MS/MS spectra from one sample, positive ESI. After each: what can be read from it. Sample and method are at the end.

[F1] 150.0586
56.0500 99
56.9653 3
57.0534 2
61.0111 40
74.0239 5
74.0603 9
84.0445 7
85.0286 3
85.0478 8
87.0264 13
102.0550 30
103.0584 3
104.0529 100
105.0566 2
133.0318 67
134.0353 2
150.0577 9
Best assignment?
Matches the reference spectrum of Methionine. Formula C5H11NO2S, ion [M+H]+, structure CSCCC(N)C(=O)O. No standard was run, so an isomer is possible. Compound class: Carboxylic acids and derivatives. tR 0.3 min.
Annotated peaks: 56.0500 C3H6N+ (C2H6O2S lost) | 61.0111 C2H5S+ (C3H7NO2 lost) | 74.0239 C2H4NO2+ (C3H8S lost) | 74.0603 C3H8NO+ (C2H4OS lost) | 84.0445 C4H6NO+ (CH6OS lost) | 85.0286 C4H5O2+ (CH7NS lost) | 87.0264 C4H7S+ (CH5NO2 lost) | 102.0550 C4H8NO2+ (CH4S lost) | 104.0529 C4H10NS+ (CH2O2 lost) | 133.0318 C5H9O2S+ (NH3 lost) | 150.0577 C5H12NO2S+ precursor

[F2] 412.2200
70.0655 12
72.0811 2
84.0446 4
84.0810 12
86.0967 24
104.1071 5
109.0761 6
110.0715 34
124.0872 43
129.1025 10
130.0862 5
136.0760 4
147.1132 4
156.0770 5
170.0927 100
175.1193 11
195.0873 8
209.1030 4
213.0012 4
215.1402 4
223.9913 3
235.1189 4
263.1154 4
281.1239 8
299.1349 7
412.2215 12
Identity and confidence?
Likely formula C18H29N5O6 ([M+H]+, ion C18H30N5O6+). Likely class: Polypeptides. tR 0.3 min.
Possible structures for C18H29N5O6 [M+H]+ (probability): CCC(C)C(N)C(=O)NC(CCC(=O)O)C(=O)NC(Cc1cn(C)cn1)C(=O)O (in silico) (0.08) | CC(C)CC(N)C(=O)NC(CCC(=O)O)C(=O)NC(Cc1cn(C)cn1)C(=O)O (in silico) (0.06) | something else (0.86)
Annotated peaks: 70.0655 C4H8N+ | 84.0810 C5H10N+ | 86.0967 C5H12N+ | 104.1071 C5H14NO+ | 109.0761 C6H9N2+ | 110.0715 C5H8N3+ | 124.0872 C6H10N3+ | 129.1025 C6H13N2O+ | 130.0862 C6H12NO2+ | 136.0760 C8H10NO+ | 147.1132 C6H15N2O2+ | 156.0770 C6H10N3O2+ | 170.0927 C7H12N3O2+ | 175.1193 C6H15N4O2+ | 281.1239 C12H17N4O4+ | 299.1349 C12H19N4O5+ | 412.2215 C18H30N5O6+ precursor

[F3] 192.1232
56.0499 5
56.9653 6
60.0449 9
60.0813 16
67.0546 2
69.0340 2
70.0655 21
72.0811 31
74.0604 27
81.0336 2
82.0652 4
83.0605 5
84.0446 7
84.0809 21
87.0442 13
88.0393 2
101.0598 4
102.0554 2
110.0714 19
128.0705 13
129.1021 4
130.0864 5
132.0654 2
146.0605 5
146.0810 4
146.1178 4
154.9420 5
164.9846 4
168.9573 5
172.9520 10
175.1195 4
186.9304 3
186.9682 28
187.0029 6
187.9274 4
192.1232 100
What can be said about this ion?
The ion is C8H18NO4+. tR 0.3 min.
Possible structures for C8H17NO4 [M+H]+ (probability): CC(C)C(NC(C)C(O)O)C(=O)O (0.27) | something else (0.73)
Annotated peaks: 56.0499 C3H6N+ | 60.0449 C2H6NO+ | 60.0813 C3H10N+ | 67.0546 C5H7+ | 69.0340 C4H5O+ | 70.0655 C4H8N+ | 72.0811 C4H10N+ | 74.0604 C3H8NO+ | 81.0336 C5H5O+ | 82.0652 C5H8N+ | 84.0446 C4H6NO+ | 84.0809 C5H10N+ | 87.0442 C4H7O2+ | 88.0393 C3H6NO2+ | 101.0598 C5H9O2+ (C3H9NO2 lost) | 102.0554 C4H8NO2+ (C4H10O2 lost) | 128.0705 C6H10NO2+ (C2H8O2 lost) | 130.0864 C6H12NO2+ (C2H6O2 lost) | 132.0654 C5H10NO3+ (C3H8O lost) | 146.0810 C6H12NO3+ (C2H6O lost) | 146.1178 C7H16NO2+ (CH2O2 lost) | 192.1232 C8H18NO4+ precursor

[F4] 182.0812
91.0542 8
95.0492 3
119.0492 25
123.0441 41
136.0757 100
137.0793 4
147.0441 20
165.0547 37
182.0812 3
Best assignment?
C9H11NO3, seen as [M+H]+. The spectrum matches Tyrosine, NC(Cc1ccc(O)cc1)C(=O)O (MSI level 2). tR 0.3 min.
Annotated peaks: 91.0542 C7H7+ (C2H5NO3 lost) | 95.0492 C6H7O+ (C3H5NO2 lost) | 119.0492 C8H7O+ (CH5NO2 lost) | 123.0441 C7H7O2+ (C2H5NO lost) | 136.0757 C8H10NO+ (CH2O2 lost) | 147.0441 C9H7O2+ (H2O + NH3 lost) | 165.0547 C9H9O3+ (NH3 lost) | 182.0812 C9H12NO3+ precursor

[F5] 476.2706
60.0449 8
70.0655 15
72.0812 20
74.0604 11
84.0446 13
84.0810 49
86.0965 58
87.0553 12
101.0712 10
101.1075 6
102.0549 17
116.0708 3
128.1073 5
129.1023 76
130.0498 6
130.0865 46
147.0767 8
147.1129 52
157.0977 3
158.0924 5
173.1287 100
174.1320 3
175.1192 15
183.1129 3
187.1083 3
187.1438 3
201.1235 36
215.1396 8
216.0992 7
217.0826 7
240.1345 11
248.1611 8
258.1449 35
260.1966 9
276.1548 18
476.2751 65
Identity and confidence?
Likely formula C20H37N5O8 ([M+H]+, ion C20H38N5O8+). Likely class: Polypeptides. tR 0.4 min.
Possible structures for C20H37N5O8 [M+H]+ (probability): CC(C)CC(NC(=O)C(N)CO)C(=O)NC(CCC(=O)O)C(=O)NC(CCCCN)C(=O)O (in silico) (0.06) | CCC(C)C(NC(=O)C(N)CO)C(=O)NC(CCC(=O)O)C(=O)NC(CCCCN)C(=O)O (in silico) (0.04) | CC(C)CC(N)C(=O)NC(CO)C(=O)NC(CCC(=O)O)C(=O)NC(CCCCN)C(=O)O (in silico) (0.03) | something else (0.87)
Annotated peaks: 60.0449 C2H6NO+ | 70.0655 C4H8N+ | 72.0812 C4H10N+ | 74.0604 C3H8NO+ | 84.0446 C4H6NO+ | 84.0810 C5H10N+ | 86.0965 C5H12N+ | 87.0553 C3H7N2O+ | 101.0712 C4H9N2O+ | 101.1075 C5H13N2+ | 102.0549 C4H8NO2+ | 128.1073 C7H14NO+ | 129.1023 C6H13N2O+ | 130.0498 C5H8NO3+ | 130.0865 C6H12NO2+ | 147.0767 C5H11N2O3+ | 147.1129 C6H15N2O2+ | 158.0924 C6H12N3O2+ | 173.1287 C8H17N2O2+ | 175.1192 C6H15N4O2+ | 201.1235 C9H17N2O3+ | 215.1396 C10H19N2O3+ | 217.0826 C8H13N2O5+ | 240.1345 C11H18N3O3+ | 248.1611 C10H22N3O4+ | 258.1449 C11H20N3O4+ | 260.1966 C12H26N3O3+ | 276.1548 C11H22N3O5+ | 476.2751 C20H38N5O8+ precursor

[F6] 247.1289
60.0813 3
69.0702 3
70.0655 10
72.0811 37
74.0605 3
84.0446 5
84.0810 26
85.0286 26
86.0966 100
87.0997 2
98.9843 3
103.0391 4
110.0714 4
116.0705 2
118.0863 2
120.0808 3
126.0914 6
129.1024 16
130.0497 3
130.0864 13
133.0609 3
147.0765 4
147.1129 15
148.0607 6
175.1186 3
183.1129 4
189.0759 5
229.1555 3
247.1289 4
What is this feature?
Likely formula C10H18N2O5 ([M+H]+, ion C10H19N2O5+). Likely class: Carboxylic acids and derivatives. tR 0.4 min.
Possible structures for C10H18N2O5 [M+H]+ (probability): Val-Glu, CC(C)C(N)C(=O)NC(CCC(=O)O)C(=O)O (0.30) | gamma-glutamylvaline, CC(C)C(NC(=O)CCC(N)C(=O)O)C(=O)O (0.04) | something else (0.66)
Annotated peaks: 70.0655 C4H8N+ | 72.0811 C4H10N+ | 84.0446 C4H6NO+ | 84.0810 C5H10N+ | 85.0286 C4H5O2+ | 86.0966 C5H12N+ | 103.0391 C4H7O3+ | 126.0914 C7H12NO+ | 129.1024 C6H13N2O+ | 130.0864 C6H12NO2+ | 147.1129 C6H15N2O2+ | 148.0607 C5H10NO4+ (C5H9NO lost) | 189.0759 C8H13O5+ (C2H6N2 lost) | 247.1289 C10H19N2O5+ precursor

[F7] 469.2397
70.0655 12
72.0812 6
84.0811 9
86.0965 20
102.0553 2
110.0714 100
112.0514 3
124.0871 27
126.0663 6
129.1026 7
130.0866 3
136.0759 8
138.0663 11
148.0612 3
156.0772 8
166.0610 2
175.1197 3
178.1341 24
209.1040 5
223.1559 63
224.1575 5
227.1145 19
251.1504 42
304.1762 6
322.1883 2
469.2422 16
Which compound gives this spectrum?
Likely formula C20H32N6O7 ([M+H]+, ion C20H33N6O7+). Likely class: Polypeptides. tR 0.4 min.
Possible structures for C20H32N6O7 [M+H]+ (probability): CC(C)CC(N)C(=O)NC(Cc1cnc[nH]1)C(=O)NC(C)C(=O)NC(CCC(=O)O)C(=O)O (in silico) (0.08) | CCC(C)C(N)C(=O)NC(Cc1cnc[nH]1)C(=O)NC(C)C(=O)NC(CCC(=O)O)C(=O)O (in silico) (0.04) | CCC(C)C(NC(=O)C(N)Cc1cnc[nH]1)C(=O)NC(C)C(=O)NC(CCC(=O)O)C(=O)O (in silico) (0.03) | something else (0.85)
Annotated peaks: 70.0655 C4H8N+ | 72.0812 C4H10N+ | 84.0811 C5H10N+ | 86.0965 C5H12N+ | 110.0714 C5H8N3+ | 124.0871 C6H10N3+ | 126.0663 C5H8N3O+ | 129.1026 C6H13N2O+ | 136.0759 C8H10NO+ | 138.0663 C6H8N3O+ | 156.0772 C6H10N3O2+ | 178.1341 C10H16N3+ | 209.1040 C9H13N4O2+ | 223.1559 C11H19N4O+ | 227.1145 C9H15N4O3+ | 251.1504 C12H19N4O2+ | 469.2422 C20H33N6O7+ precursor

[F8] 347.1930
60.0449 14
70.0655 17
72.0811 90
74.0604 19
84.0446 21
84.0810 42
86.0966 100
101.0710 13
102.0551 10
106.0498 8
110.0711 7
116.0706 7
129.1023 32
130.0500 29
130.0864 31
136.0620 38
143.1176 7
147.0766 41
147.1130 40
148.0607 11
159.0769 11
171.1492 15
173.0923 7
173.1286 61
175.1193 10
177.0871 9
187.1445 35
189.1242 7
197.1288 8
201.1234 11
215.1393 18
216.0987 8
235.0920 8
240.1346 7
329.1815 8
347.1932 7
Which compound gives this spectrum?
Likely formula C14H26N4O6 ([M+H]+, ion C14H27N4O6+). Likely class: Polypeptides. tR 0.4 min.
Annotated peaks: 60.0449 C2H6NO+ | 70.0655 C4H8N+ | 72.0811 C4H10N+ | 74.0604 C3H8NO+ | 84.0446 C4H6NO+ | 84.0810 C5H10N+ | 86.0966 C5H12N+ | 101.0710 C4H9N2O+ | 102.0551 C4H8NO2+ | 106.0498 C3H8NO3+ | 110.0711 C5H8N3+ | 116.0706 C5H10NO2+ | 129.1023 C6H13N2O+ | 130.0500 C5H8NO3+ | 130.0864 C6H12NO2+ | 143.1176 C7H15N2O+ | 147.0766 C5H11N2O3+ | 147.1130 C6H15N2O2+ | 148.0607 C5H10NO4+ | 159.0769 C6H11N2O3+ | 171.1492 C9H19N2O+ | 173.0923 C7H13N2O3+ | 173.1286 C8H17N2O2+ | 175.1193 C6H15N4O2+ | 177.0871 C6H13N2O4+ | 187.1445 C9H19N2O2+ | 189.1242 C8H17N2O3+ | 197.1288 C10H17N2O2+ | 201.1234 C9H17N2O3+ | 215.1393 C10H19N2O3+ | 216.0987 C8H14N3O4+ | 235.0920 C8H15N2O6+ | 240.1346 C11H18N3O3+ | 329.1815 C14H25N4O5+ (H2O lost) | 347.1932 C14H27N4O6+ precursor

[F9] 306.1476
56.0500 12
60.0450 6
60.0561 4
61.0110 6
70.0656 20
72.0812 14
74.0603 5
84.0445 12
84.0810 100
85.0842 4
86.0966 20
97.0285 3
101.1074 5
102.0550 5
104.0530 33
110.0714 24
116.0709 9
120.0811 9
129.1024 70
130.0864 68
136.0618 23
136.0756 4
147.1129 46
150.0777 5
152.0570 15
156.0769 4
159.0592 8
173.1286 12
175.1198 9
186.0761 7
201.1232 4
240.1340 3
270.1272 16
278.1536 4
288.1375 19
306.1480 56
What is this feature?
Likely formula C12H23N3O4S ([M+H]+, ion C12H24N3O4S+). Likely class: Carboxylic acids and derivatives. tR 0.4 min.
Possible structures for C12H23N3O4S [M+H]+ (probability): CSCCC(NC=O)C(=O)NC(CCCCN)C(=O)O (in silico) (0.20) | something else (0.80)
Annotated peaks: 56.0500 C3H6N+ | 60.0450 C2H6NO+ | 61.0110 C2H5S+ | 70.0656 C4H8N+ | 72.0812 C4H10N+ | 74.0603 C3H8NO+ | 84.0445 C4H6NO+ | 84.0810 C5H10N+ | 86.0966 C5H12N+ | 101.1074 C5H13N2+ | 102.0550 C4H8NO2+ | 104.0530 C4H10NS+ | 110.0714 C5H8N3+ | 116.0709 C5H10NO2+ | 120.0811 C8H10N+ | 129.1024 C6H13N2O+ | 130.0864 C6H12NO2+ | 147.1129 C6H15N2O2+ | 159.0592 C6H11N2OS+ | 173.1286 C8H17N2O2+ | 186.0761 C8H12NO4+ | 270.1272 C12H20N3O2S+ (2 H2O lost) | 288.1375 C12H22N3O3S+ (H2O lost) | 306.1480 C12H24N3O4S+ precursor

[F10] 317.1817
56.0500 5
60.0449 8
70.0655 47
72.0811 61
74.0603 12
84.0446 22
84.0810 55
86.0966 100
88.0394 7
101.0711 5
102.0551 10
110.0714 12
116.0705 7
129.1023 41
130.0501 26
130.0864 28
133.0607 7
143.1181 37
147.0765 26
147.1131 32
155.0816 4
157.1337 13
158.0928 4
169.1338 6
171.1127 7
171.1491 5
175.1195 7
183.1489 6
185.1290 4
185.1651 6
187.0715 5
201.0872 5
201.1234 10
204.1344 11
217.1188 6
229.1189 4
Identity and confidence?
Likely formula C13H24N4O5 ([M+H]+, ion C13H25N4O5+). tR 0.4 min.
Annotated peaks: 56.0500 C3H6N+ | 60.0449 C2H6NO+ | 70.0655 C4H8N+ | 72.0811 C4H10N+ | 74.0603 C3H8NO+ | 84.0446 C4H6NO+ | 84.0810 C5H10N+ | 86.0966 C5H12N+ | 88.0394 C3H6NO2+ | 101.0711 C4H9N2O+ | 102.0551 C4H8NO2+ | 110.0714 C5H8N3+ | 116.0705 C5H10NO2+ | 129.1023 C6H13N2O+ | 130.0501 C5H8NO3+ | 130.0864 C6H12NO2+ | 133.0607 C4H9N2O3+ | 143.1181 C7H15N2O+ | 147.0765 C5H11N2O3+ | 147.1131 C6H15N2O2+ | 155.0816 C7H11N2O2+ | 157.1337 C8H17N2O+ | 158.0928 C6H12N3O2+ | 169.1338 C9H17N2O+ | 171.1127 C8H15N2O2+ | 171.1491 C9H19N2O+ | 175.1195 C6H15N4O2+ | 183.1489 C10H19N2O+ | 185.1290 C9H17N2O2+ | 185.1651 C10H21N2O+ | 187.0715 C7H11N2O4+ | 201.0872 C8H13N2O4+ | 201.1234 C9H17N2O3+ | 204.1344 C8H18N3O3+ | 217.1188 C9H17N2O4+ | 229.1189 C10H17N2O4+ (C3H8N2O lost)

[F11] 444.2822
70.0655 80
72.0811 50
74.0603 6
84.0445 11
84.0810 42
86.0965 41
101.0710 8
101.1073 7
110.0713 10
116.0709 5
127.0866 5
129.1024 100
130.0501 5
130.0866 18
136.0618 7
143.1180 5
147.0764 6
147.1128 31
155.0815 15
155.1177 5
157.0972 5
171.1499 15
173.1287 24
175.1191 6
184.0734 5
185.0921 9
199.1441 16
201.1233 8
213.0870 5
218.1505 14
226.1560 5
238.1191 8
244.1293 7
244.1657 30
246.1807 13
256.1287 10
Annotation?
Likely formula C20H37N5O6 ([M+H]+, ion C20H38N5O6+). tR 0.4 min.
Annotated peaks: 70.0655 C4H8N+ | 72.0811 C4H10N+ | 74.0603 C3H8NO+ | 84.0445 C4H6NO+ | 84.0810 C5H10N+ | 86.0965 C5H12N+ | 101.0710 C4H9N2O+ | 101.1073 C5H13N2+ | 110.0713 C5H8N3+ | 116.0709 C5H10NO2+ | 127.0866 C6H11N2O+ | 129.1024 C6H13N2O+ | 130.0501 C5H8NO3+ | 130.0866 C6H12NO2+ | 136.0618 C5H6N5+ | 143.1180 C7H15N2O+ | 147.0764 C5H11N2O3+ | 147.1128 C6H15N2O2+ | 155.0815 C7H11N2O2+ | 155.1177 C8H15N2O+ | 157.0972 C7H13N2O2+ | 171.1499 C9H19N2O+ | 173.1287 C8H17N2O2+ | 175.1191 C6H15N4O2+ | 185.0921 C8H13N2O3+ | 199.1441 C10H19N2O2+ | 201.1233 C9H17N2O3+ | 213.0870 C9H13N2O4+ | 218.1505 C9H20N3O3+ | 226.1560 C11H20N3O2+ | 238.1191 C11H16N3O3+ | 244.1293 C10H18N3O4+ | 244.1657 C11H22N3O3+ | 246.1807 C11H24N3O3+ | 256.1287 C11H18N3O4+

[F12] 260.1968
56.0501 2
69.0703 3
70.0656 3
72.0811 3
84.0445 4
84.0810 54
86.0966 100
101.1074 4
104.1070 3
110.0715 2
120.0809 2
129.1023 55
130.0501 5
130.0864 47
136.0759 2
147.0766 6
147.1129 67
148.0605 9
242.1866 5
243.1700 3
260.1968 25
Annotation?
The ion is C12H26N3O3+. Likely class: Carboxylic acids and derivatives. tR 0.4 min.
Annotated peaks: 84.0445 C4H6NO+ | 84.0810 C5H10N+ | 86.0966 C5H12N+ | 101.1074 C5H13N2+ | 129.1023 C6H13N2O+ | 130.0501 C5H8NO3+ | 130.0864 C6H12NO2+ | 147.0766 C5H11N2O3+ | 147.1129 C6H15N2O2+ | 242.1866 C12H24N3O2+ (H2O lost) | 260.1968 C12H26N3O3+ precursor

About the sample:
Organism or sample type: Mus musculus
Instrument: Q Exactive
Study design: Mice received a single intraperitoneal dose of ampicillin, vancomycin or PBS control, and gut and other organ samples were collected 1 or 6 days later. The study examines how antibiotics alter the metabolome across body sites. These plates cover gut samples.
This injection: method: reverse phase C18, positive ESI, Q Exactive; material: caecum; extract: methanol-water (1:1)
Data set: ABX 3D Mouse Plates 1-16
Tags: 3DMouse
